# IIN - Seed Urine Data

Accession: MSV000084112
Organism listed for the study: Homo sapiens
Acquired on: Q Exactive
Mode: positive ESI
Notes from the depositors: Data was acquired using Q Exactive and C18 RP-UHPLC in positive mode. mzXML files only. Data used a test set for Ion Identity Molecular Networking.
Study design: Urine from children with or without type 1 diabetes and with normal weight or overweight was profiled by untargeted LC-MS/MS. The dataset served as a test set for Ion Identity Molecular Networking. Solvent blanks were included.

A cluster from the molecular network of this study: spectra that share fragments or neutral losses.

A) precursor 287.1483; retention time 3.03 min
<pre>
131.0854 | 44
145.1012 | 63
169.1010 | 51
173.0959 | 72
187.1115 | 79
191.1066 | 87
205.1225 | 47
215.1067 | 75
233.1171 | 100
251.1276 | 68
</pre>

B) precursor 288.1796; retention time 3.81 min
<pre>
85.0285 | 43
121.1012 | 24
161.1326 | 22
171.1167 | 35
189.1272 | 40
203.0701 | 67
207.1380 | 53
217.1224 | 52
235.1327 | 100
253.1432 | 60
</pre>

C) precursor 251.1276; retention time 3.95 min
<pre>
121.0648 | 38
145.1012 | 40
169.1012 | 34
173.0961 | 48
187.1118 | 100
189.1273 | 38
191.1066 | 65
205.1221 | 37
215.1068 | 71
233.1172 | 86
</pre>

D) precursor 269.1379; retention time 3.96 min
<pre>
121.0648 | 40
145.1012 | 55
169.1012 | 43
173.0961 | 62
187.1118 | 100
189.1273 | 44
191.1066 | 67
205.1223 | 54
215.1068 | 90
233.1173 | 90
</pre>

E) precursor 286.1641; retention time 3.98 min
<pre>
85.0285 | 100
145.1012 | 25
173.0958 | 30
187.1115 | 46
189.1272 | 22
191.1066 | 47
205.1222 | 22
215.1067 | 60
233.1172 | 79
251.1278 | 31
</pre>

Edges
E - D: 17.0262 (+H3N)
E - C: 35.0365 (+H5NO)
A - E: 0.9842 (+O -HN)
B - E: 2.0154 (+H2)

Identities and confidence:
E: acylcarnitine; CAR 7:2;O; C14H23NO5; [M+H]+.
D: Level 3: related to the [M+H]+ ion of 5,8-Dihydroxy-3,5,8-trimethyl-4a,5,6,7,7a,8,9,9a-octahydroazuleno[6,5-b]furan-2(4H)-one, CC1=C2CC3C(CCC3(C)O)C(C)(O)CC2OC1=O, with +O -CH2 (+1.9793 Da). Formula C14H20O5, [M+H]+. The link is tentative.
C: Level 3: related to the [M+H]+ ion of Damsin, C=C1C(=O)OC2C1CCC(C)C1CCC(=O)C12C, with +O -CH2 (+1.9793 Da). So [M+H]+ of C14H18O4. The formula is firmer than the structure.
A: Main product ions: 233.1171 C14H17O3+, 191.1066 C12H15O2+. Ion formula C14H23O6+; adduct and structure open. Estimated probability 0.93.
B: C14H26NO5+; most likely C14H22O5 as [M+NH4]+. No structure assigned.
